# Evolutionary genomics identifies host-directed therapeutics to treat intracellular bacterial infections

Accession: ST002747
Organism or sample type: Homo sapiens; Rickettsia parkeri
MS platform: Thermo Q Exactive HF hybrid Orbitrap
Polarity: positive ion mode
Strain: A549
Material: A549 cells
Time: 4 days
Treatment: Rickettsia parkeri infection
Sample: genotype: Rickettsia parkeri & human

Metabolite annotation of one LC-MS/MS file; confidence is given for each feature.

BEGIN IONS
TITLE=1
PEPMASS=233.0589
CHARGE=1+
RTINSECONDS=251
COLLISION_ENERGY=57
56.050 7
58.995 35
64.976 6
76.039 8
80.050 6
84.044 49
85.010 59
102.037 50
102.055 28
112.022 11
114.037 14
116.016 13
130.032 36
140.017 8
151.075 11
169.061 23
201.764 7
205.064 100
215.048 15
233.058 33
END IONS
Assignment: Composition C8H13N2O4S+; not identified further. Class: Carboxylic acids and derivatives. Estimated probability 0.98.
Peaks:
m/z 56.050 C3H6N+
m/z 58.995 C2H3S+
m/z 76.039 C2H6NO2+
m/z 80.050 C5H6N+
m/z 84.044 C4H6NO+
m/z 85.010 C4H5S+
m/z 102.037 C4H8NS+
m/z 102.055 C4H8NO2+
m/z 112.022 C5H6NS+
m/z 114.037 C5H8NS+
m/z 116.016 C4H6NOS+
m/z 130.032 C5H8NOS+
m/z 140.017 C6H6NOS+
m/z 169.061 C7H9N2O3+
m/z 205.064 C7H13N2O3S+
m/z 215.048 C8H11N2O3S+
m/z 233.058 precursor

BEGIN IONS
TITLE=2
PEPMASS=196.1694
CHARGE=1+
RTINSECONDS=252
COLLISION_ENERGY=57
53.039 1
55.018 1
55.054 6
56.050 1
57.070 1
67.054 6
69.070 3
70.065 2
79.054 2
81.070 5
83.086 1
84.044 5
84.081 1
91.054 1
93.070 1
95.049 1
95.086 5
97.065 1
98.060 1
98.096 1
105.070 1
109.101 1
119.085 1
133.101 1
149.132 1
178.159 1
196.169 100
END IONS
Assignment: Ion C12H22NO+, likely [M+H]+ of C12H21NO; structure open. Estimated probability 0.74.
Peaks:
m/z 53.039 C4H5+
m/z 55.018 C3H3O+
m/z 55.054 C4H7+
m/z 56.050 C3H6N+
m/z 57.070 C4H9+
m/z 67.054 C5H7+
m/z 69.070 C5H9+
m/z 70.065 C4H8N+
m/z 79.054 C6H7+
m/z 81.070 C6H9+
m/z 83.086 C6H11+
m/z 84.044 C4H6NO+
m/z 84.081 C5H10N+
m/z 91.054 C7H7+
m/z 93.070 C7H9+
m/z 95.049 C6H7O+
m/z 95.086 C7H11+
m/z 97.065 C6H9O+
m/z 98.060 C5H8NO+
m/z 98.096 C6H12N+
m/z 105.070 C8H9+
m/z 109.101 C8H13+
m/z 119.085 C9H11+
m/z 133.101 C10H13+
m/z 149.132 C11H17+
m/z 178.159 C12H20N+
m/z 196.169 precursor
Candidates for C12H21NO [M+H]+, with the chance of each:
0.16 5-[(E)-oct-1-enyl]pyrrolidin-2-one, CCCCCCC=CC1CCC(=O)N1
0.84 other

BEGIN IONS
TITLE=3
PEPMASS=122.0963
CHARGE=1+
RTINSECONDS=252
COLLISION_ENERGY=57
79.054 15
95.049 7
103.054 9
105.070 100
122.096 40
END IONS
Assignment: Unassigned.

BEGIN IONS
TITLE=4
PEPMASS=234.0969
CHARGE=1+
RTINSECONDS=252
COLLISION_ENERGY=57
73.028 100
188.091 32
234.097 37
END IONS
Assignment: Composition C9H16NO6+; not identified further. Class: Carboxylic acids and derivatives. Estimated probability 0.93.
Peaks:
m/z 73.028 C3H5O2+
m/z 188.091 C8H14NO4+
m/z 234.097 precursor
Candidates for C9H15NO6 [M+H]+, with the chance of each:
0.08 2-[bis(2-formyloxyethyl)amino]ethyl formate, O=COCCN(CCOC=O)CCOC=O
0.04 3-[bis(2-carboxyethyl)amino]propanoic acid, O=C(O)CCN(CCC(=O)O)CCC(=O)O
0.88 other

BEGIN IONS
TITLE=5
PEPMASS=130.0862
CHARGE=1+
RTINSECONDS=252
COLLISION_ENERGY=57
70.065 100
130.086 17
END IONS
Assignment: Ion C6H12NO2+, likely [M+H]+ of C6H11NO2; structure open. Estimated probability 1.00.
Peaks:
m/z 70.065 C4H8N+
m/z 130.086 precursor
Candidates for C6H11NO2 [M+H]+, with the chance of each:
0.34 Methyl D-prolinate, COC(=O)C1CCCN1
0.12 O=C(O)CC1CCCN1
0.54 other
